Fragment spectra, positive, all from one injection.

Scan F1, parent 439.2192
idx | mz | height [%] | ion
1 | 65.884 | 1 | 
2 | 94.999 | 1 | 
3 | 114.103 | 5 | C5H12N3+
4 | 115.087 | 2 | C5H11N2O+
5 | 131.070 | 1 | C6H11O3+
6 | 131.129 | 1 | C5H15N4+
7 | 147.044 | 13 | C9H7O2+
8 | 188.214 | 1 | 
9 | 217.133 | 2 | C13H17N2O+
10 | 218.116 | 1 | C11H14N4O+•
11 | 260.139 | 11 | C14H18N3O2+
12 | 277.166 | 8 | C14H21N4O2+
13 | 336.289 | 2 | 
14 | 349.186 | 2 | C17H25N4O4+ (C3H6O3 lost)
15 | 366.912 | 1 | 
16 | 373.815 | 1 | 
17 | 425.393 | 1 | 
18 | 439.219 | 100 | precursor
What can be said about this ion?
Ion C20H31N4O7+, likely [M+H]+ of C20H30N4O7; structure open. Likely class: Organooxygen compounds. (p = 0.96). Observed at 2.4 min.
Candidates for C20H30N4O7 [M+H]+, with the chance of each: N=C(N)NCCCCNC(=O)C=Cc1ccc(OC2OC(CO)C(O)C(O)C2O)cc1 (in silico), p=21%; not listed, p=79%

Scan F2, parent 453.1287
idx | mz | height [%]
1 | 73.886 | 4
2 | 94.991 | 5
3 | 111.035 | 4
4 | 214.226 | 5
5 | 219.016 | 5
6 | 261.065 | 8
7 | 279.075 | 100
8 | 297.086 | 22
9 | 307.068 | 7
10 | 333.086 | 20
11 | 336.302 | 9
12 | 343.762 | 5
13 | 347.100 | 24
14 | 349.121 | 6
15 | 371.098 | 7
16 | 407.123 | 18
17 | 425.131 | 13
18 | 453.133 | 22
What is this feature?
Not annotated. Observed at 2.6 min.

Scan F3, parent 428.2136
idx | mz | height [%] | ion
1 | 71.050 | 53 | C4H7O+
2 | 83.050 | 8 | C5H7O+
3 | 85.029 | 100 | C4H5O2+
4 | 103.076 | 28 | C5H11O2+
5 | 129.055 | 81 | C6H9O3+
6 | 147.065 | 34 | C6H11O4+
7 | 213.113 | 11 | C11H17O4+
8 | 336.245 | 5 | 
9 | 336.280 | 7 | 
10 | 371.232 | 4 | 
What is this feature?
Ion C17H34NO11+, likely [M+NH4]+ of C17H30O11; structure open. (p = 0.98). Observed at 2.9 min.

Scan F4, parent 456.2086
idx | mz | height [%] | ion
1 | 71.050 | 16 | C4H7O+
2 | 85.029 | 32 | C4H5O2+
3 | 111.044 | 9 | C6H7O2+
4 | 113.060 | 32 | C6H9O2+
5 | 129.055 | 26 | C6H9O3+
6 | 131.070 | 100 | C6H11O3+
7 | 147.065 | 10 | C6H11O4+
What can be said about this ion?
Ion C18H34NO12+, likely [M+NH4]+ of C18H30O12; structure open. (p = 0.90). Observed at 3.1 min.

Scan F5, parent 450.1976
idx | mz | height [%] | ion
1 | 71.050 | 22 | C4H7O+
2 | 85.029 | 34 | C4H5O2+
3 | 107.049 | 100 | C7H7O+
4 | 124.076 | 9 | 
5 | 129.055 | 31 | C6H9O3+
6 | 147.065 | 13 | C6H11O4+
7 | 164.092 | 7 | C6H14NO4+
8 | 309.118 | 4 | C12H21O9+
What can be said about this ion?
Ion C19H32NO11+, likely [M+NH4]+ of C19H28O11; structure open. Likely class: Organooxygen compounds. (p = 0.99). Observed at 3.2 min.

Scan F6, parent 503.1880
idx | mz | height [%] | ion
1 | 81.034 | 9 | C5H5O+
2 | 85.029 | 12 | C4H5O2+
3 | 99.045 | 4 | C5H7O2+
4 | 207.076 | 42 | C10H11N2O3+
5 | 323.124 | 46 | C15H19N2O6+
6 | 341.134 | 100 | C15H21N2O7+
Which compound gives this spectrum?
Ion C21H31N2O12+, likely [M+H]+ of C21H30N2O12; structure open. (p = 0.94). Observed at 3.3 min.

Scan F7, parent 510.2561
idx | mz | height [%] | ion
1 | 71.050 | 45 | C4H7O+
2 | 75.045 | 5 | C3H7O2+
3 | 83.050 | 5 | C5H7O+
4 | 85.029 | 100 | C4H5O2+
5 | 129.055 | 68 | C6H9O3+
6 | 138.997 | 5 | 
7 | 145.050 | 5 | C6H9O4+
8 | 147.065 | 34 | C6H11O4+
9 | 148.909 | 5 | 
10 | 149.096 | 61 | C10H13O+
11 | 164.092 | 7 | C6H14NO4+
12 | 167.106 | 77 | C10H15O2+
13 | 178.160 | 4 | 
14 | 278.010 | 4 | 
15 | 309.121 | 5 | 
16 | 336.211 | 10 | 
17 | 336.247 | 6 | 
What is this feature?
Ion C22H40NO12+, likely [M+NH4]+ of C22H36O12; structure open. (p = 0.98). Observed at 3.3 min.

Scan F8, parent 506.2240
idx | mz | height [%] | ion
1 | 71.050 | 14 | C4H7O+
2 | 85.029 | 32 | C4H5O2+
3 | 129.055 | 20 | C6H9O3+
4 | 131.049 | 91 | C9H7O+
5 | 147.065 | 7 | C6H11O4+
6 | 163.075 | 100 | C10H11O2+
7 | 164.092 | 5 | C6H14NO4+
Annotation?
Ion C22H36NO12+, likely [M+NH4]+ of C22H32O12; structure open. (p = 0.99). Observed at 3.4 min.
Candidates for C22H32O12 [M+NH4]+, with the chance of each: COc1cc(C=CCO)ccc1OC1OC(COC2OC(C)C(O)C(O)C2O)C(O)C(O)C1O, p=19%; not listed, p=81%

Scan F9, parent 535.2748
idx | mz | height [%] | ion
1 | 71.050 | 14 | C4H7O+
2 | 83.050 | 6 | C5H7O+
3 | 85.029 | 41 | C4H5O2+
4 | 111.044 | 4 | C6H7O2+
5 | 121.101 | 9 | C9H13+
6 | 129.055 | 24 | C6H9O3+
7 | 147.065 | 12 | C6H11O4+
8 | 151.112 | 10 | C10H15O+
9 | 163.148 | 5 | C12H19+
10 | 167.143 | 14 | C11H19O+
11 | 191.143 | 8 | C13H19O+
12 | 209.153 | 100 | C13H21O2+
13 | 227.164 | 4 | C13H23O3+
What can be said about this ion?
The ion is C25H43O12+. (p = 0.99). Observed at 3.5 min.

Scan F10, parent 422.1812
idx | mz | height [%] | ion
1 | 83.050 | 8 | C5H7O+
2 | 142.065 | 10 | C10H8N+
3 | 160.076 | 100 | C10H10NO+
4 | 207.138 | 7 | C13H19O2+
5 | 225.148 | 5 | C13H21O3+
6 | 322.128 | 7 | C16H20NO6+
7 | 404.170 | 42 | C21H26NO7+ (H2O lost)
8 | 422.181 | 86 | precursor
What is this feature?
Best ion formula, uncertain: C21H28NO8+. (p = 0.61). Observed at 3.5 min.

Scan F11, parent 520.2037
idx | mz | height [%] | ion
1 | 71.050 | 58 | C4H7O+
2 | 83.050 | 6 | C5H7O+
3 | 85.029 | 100 | C4H5O2+
4 | 111.044 | 6 | C6H7O2+
5 | 127.039 | 4 | C6H7O3+
6 | 129.055 | 72 | C6H9O3+
7 | 145.049 | 4 | C6H9O4+
8 | 147.065 | 24 | C6H11O4+
9 | 164.092 | 6 | C6H14NO4+
10 | 177.054 | 34 | C10H9O3+
11 | 194.117 | 6 | C11H16NO2+
12 | 195.065 | 48 | C10H11O4+
13 | 374.181 | 4 | C17H28NO8+
Which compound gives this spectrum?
Ion C22H34NO13+, likely [M+NH4]+ of C22H30O13; structure open. (p = 0.97). Observed at 3.5 min.

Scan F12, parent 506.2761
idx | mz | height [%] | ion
1 | 121.065 | 13 | C8H9O+
2 | 303.134 | 5 | 
3 | 326.211 | 94 | C21H28NO2+
4 | 326.249 | 5 | 
5 | 333.381 | 4 | 
6 | 336.214 | 10 | 
7 | 336.268 | 6 | C24H34N+
8 | 344.222 | 12 | C21H30NO3+
9 | 506.277 | 100 | precursor
Best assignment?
The ion is C27H40NO8+. Likely class: Organooxygen compounds. (p = 0.98). Observed at 3.5 min.

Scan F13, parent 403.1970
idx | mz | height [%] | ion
1 | 85.029 | 29 | C4H5O2+
2 | 99.044 | 8 | C5H7O2+
3 | 123.081 | 26 | C8H11O+
4 | 127.039 | 11 | C6H7O3+
5 | 137.097 | 10 | C9H13O+
6 | 144.081 | 25 | 
7 | 145.050 | 10 | C6H9O4+
8 | 145.101 | 36 | C11H13+
9 | 149.096 | 17 | C10H13O+
10 | 159.117 | 10 | C12H15+
11 | 161.096 | 11 | C11H13O+
12 | 163.112 | 29 | C11H15O+
13 | 165.128 | 8 | C11H17O+
14 | 167.107 | 16 | C10H15O2+
15 | 177.127 | 14 | C12H17O+
16 | 179.107 | 43 | C11H15O2+
17 | 181.122 | 46 | C11H17O2+
18 | 193.122 | 16 | C12H17O2+
19 | 205.122 | 73 | C13H17O2+
20 | 223.133 | 100 | C13H19O3+
21 | 241.143 | 65 | C13H21O4+
22 | 403.196 | 72 | precursor
Annotation?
Ion C19H31O9+, likely [M+H]+ of C19H30O9; structure open. (p = 0.72). Observed at 3.6 min.

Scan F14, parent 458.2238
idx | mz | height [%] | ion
1 | 57.034 | 5 | C3H5O+
2 | 71.050 | 56 | C4H7O+
3 | 73.065 | 20 | C4H9O+
4 | 75.045 | 5 | C3H7O2+
5 | 83.050 | 4 | C5H7O+
6 | 85.029 | 100 | C4H5O2+
7 | 105.091 | 8 | C5H13O2+
8 | 111.044 | 9 | C6H7O2+
9 | 127.039 | 5 | C6H7O3+
10 | 129.055 | 83 | C6H9O3+
11 | 133.086 | 36 | C6H13O3+
12 | 147.065 | 31 | C6H11O4+
13 | 164.092 | 4 | C6H14NO4+
Annotation?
Ion C18H36NO12+, likely [M+NH4]+ of C18H32O12; structure open. (p = 0.99). Observed at 3.7 min.

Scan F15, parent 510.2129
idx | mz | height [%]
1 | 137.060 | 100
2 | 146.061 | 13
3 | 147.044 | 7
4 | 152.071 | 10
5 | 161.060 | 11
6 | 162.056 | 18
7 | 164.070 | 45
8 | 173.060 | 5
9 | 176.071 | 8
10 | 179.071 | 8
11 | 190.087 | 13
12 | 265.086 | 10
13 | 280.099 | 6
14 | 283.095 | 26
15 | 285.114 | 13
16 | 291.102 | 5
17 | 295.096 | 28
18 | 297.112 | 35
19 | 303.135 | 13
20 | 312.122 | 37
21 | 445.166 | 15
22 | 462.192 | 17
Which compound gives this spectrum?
Unassigned. Observed at 3.7 min.

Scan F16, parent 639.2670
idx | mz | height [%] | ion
1 | 98.060 | 25 | C5H8NO+
2 | 208.097 | 26 | C11H14NO3+
3 | 209.104 | 11 | C11H15NO3+•
4 | 271.108 | 5 | 
5 | 287.139 | 26 | C16H19N2O3+
6 | 289.118 | 4 | C15H17N2O4+
7 | 304.141 | 13 | C16H20N2O4+•
8 | 305.115 | 5 | 
9 | 305.149 | 100 | C16H21N2O4+
10 | 317.113 | 5 | 
11 | 335.124 | 35 | 
12 | 639.269 | 8 | precursor
What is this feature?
Formula only (level 4): C35H37F3N2O6, [M+H]+. Observed at 3.8 min.

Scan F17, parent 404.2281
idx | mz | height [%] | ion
1 | 123.117 | 4 | 
2 | 131.086 | 4 | C10H11+
3 | 135.080 | 17 | C9H11O+
4 | 147.080 | 9 | C10H11O+
5 | 147.117 | 7 | C11H15+
6 | 149.096 | 8 | C10H13O+
7 | 161.132 | 4 | C12H17+
8 | 171.117 | 27 | C13H15+
9 | 189.127 | 29 | C13H17O+
10 | 207.138 | 100 | C13H19O2+
Annotation?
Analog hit: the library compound | CC(=O)CCC1=C(C)C(OC2OC(CO)C(O)C(O)C2O)C(O)CC1(C)C | [M+NH4]+ | delta -2.0157 | -H2. 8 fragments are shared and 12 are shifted. Formula C19H30O8, [M+NH4]+. Treat the relationship as a lead only. Observed at 3.9 min.

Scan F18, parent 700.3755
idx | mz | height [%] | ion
1 | 71.050 | 14 | C4H7O+
2 | 83.050 | 4 | C5H7O+
3 | 85.029 | 42 | C4H5O2+
4 | 95.086 | 4 | C7H11+
5 | 99.081 | 6 | C6H11O+
6 | 107.086 | 4 | C8H11+
7 | 111.044 | 5 | C6H7O2+
8 | 121.101 | 11 | C9H13+
9 | 127.039 | 6 | C6H7O3+
10 | 129.055 | 33 | C6H9O3+
11 | 145.050 | 8 | C6H9O4+
12 | 147.065 | 16 | C6H11O4+
13 | 177.164 | 100 | C13H21+
14 | 195.174 | 21 | C13H23O+
15 | 213.185 | 41 | C13H25O2+
16 | 273.096 | 4 | C12H17O7+
17 | 309.118 | 6 | C12H21O9+
Best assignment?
Ion C31H58NO16+, likely [M+NH4]+ of C31H54O16; structure open. (p = 0.96). Observed at 3.9 min.

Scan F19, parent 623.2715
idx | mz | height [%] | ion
1 | 140.071 | 7 | C7H10NO2+
2 | 148.076 | 8 | C9H10NO+
3 | 287.139 | 15 | C16H19N2O3+
4 | 301.118 | 39 | C16H17N2O4+
5 | 319.129 | 100 | 
6 | 337.139 | 22 | 
Which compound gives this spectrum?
Formula only (level 4): C35H37F3N2O5, [M+H]+. Observed at 4.0 min.

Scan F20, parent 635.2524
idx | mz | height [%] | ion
1 | 203.052 | 3 | C6H12NaO6+
2 | 249.146 | 2 | C13H22NaO3+
3 | 311.146 | 3 | C14H24NaO6+
4 | 411.199 | 16 | C19H32NaO8+
5 | 413.167 | 1 | 
6 | 455.191 | 2 | 
7 | 473.199 | 30 | C20H34NaO11+
8 | 635.252 | 100 | precursor
What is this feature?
Ion C26H44NaO16+, likely [M+Na]+ of C26H44O16; structure open. (p = 0.95). Observed at 4.0 min.
Candidates for C26H44O16 [M+Na]+, with the chance of each: CC(CC=CCC(C)C(CC(=O)O)OC1OC(CO)C(O)C(O)C1O)C(CC(=O)O)OC1OC(CO)C(O)C(O)C1O, p=19%; not listed, p=81%

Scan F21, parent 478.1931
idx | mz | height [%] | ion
1 | 71.050 | 49 | C4H7O+
2 | 75.045 | 5 | C3H7O2+
3 | 83.050 | 5 | C5H7O+
4 | 85.029 | 100 | C4H5O2+
5 | 111.044 | 5 | C6H7O2+
6 | 127.039 | 5 | C6H7O3+
7 | 129.055 | 70 | C6H9O3+
8 | 145.049 | 4 | C6H9O4+
9 | 147.065 | 27 | C6H11O4+
10 | 153.055 | 16 | C8H9O3+
What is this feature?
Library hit: C1(O)C(OC2C(Oc3ccccc3C(=O)OC)OC(CO)C(O)C2O)OC(C)C(O)C1O; C20H28O12; [M+NH4]+. Stereochemistry is not determined. Class: Organic oxygen compounds / Organooxygen compounds. Observed at 4.1 min.

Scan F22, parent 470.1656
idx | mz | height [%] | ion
1 | 74.061 | 30 | C3H8NO+
2 | 109.029 | 5 | C6H5O2+
3 | 116.071 | 76 | C5H10NO2+
4 | 120.066 | 11 | C4H10NO3+
5 | 144.066 | 100 | C6H10NO3+
6 | 162.076 | 17 | C6H12NO4+
7 | 240.086 | 5 | C11H14NO5+
8 | 246.098 | 6 | C10H16NO6+
9 | 270.097 | 27 | C12H16NO6+
10 | 288.108 | 12 | C12H18NO7+
11 | 306.119 | 5 | C12H20NO8+
12 | 452.180 | 6 | 
Which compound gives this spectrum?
Ion C21H28NO11+, likely [M+H]+ of C21H27NO11; structure open. (p = 0.90). Observed at 4.1 min.

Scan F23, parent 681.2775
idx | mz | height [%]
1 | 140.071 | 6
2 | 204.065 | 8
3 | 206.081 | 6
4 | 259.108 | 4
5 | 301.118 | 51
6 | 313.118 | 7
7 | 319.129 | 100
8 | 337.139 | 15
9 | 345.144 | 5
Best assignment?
Not annotated. Observed at 4.2 min.

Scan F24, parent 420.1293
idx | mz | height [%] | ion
1 | 81.034 | 4 | C5H5O+
2 | 85.029 | 6 | C4H5O2+
3 | 106.029 | 34 | C6H4NO+
4 | 107.049 | 17 | C7H7O+
5 | 109.029 | 11 | C6H5O2+
6 | 124.039 | 55 | C6H6NO2+
7 | 127.039 | 9 | C6H7O3+
8 | 250.071 | 47 | C12H12NO5+
9 | 268.081 | 91 | C12H14NO6+
10 | 374.124 | 7 | C19H20NO7+ (CH2O2 lost)
11 | 420.129 | 100 | precursor
What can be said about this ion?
Ion C20H22NO9+, likely [M+H]+ of C20H21NO9; structure open. Likely class: Organooxygen compounds. (p = 0.94). Observed at 4.2 min.
Candidates for C20H21NO9 [M+H]+, with the chance of each: O=C(O)Cc1ccc(OC2OC(COC(=O)c3cccnc3)C(O)C(O)C2O)cc1 (in silico), p=9%; O=C(OCC1OC(OC(C(=O)O)c2ccccc2)C(O)C(O)C1O)c1cccnc1 (in silico), p=4%; not listed, p=87%

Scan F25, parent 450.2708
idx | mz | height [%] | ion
1 | 71.050 | 15 | 
2 | 81.071 | 13 | C6H9+
3 | 93.070 | 49 | C7H9+
4 | 95.086 | 17 | C7H11+
5 | 119.086 | 22 | C9H11+
6 | 121.101 | 13 | C9H13+
7 | 127.076 | 31 | 
8 | 131.086 | 73 | C10H11+
9 | 141.091 | 19 | 
10 | 145.101 | 17 | C11H13+
11 | 147.117 | 31 | C11H15+
12 | 149.096 | 34 | C10H13O+
13 | 159.102 | 31 | 
14 | 165.127 | 33 | 
15 | 167.107 | 22 | 
16 | 187.148 | 14 | C14H19+
17 | 199.148 | 19 | C15H19+
18 | 205.159 | 49 | C14H21O+
19 | 217.159 | 100 | C15H21O+
20 | 223.169 | 23 | C14H23O2+
21 | 235.169 | 99 | C15H23O2+
22 | 253.180 | 69 | C15H25O3+
Which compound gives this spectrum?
Level 3: related to the [M+NH4]+ ion of Atractyloside A, CC(C)(OC1OC(CO)C(O)C(O)C1O)C1CCC(O)(CO)C2CC(=O)C(C)(O)C2C1, with -O (-15.9949 Da). (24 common, 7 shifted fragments) So [M+NH4]+ of C21H36O9. The formula is firmer than the structure. Observed at 4.3 min.

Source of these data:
Species: Praecereus saxicola
MS platform: Orbitrap Fusion
Setting: botanical garden, adult live plants
Material: leaf
Data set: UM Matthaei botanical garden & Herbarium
Tags: Plant peptides
MassIVE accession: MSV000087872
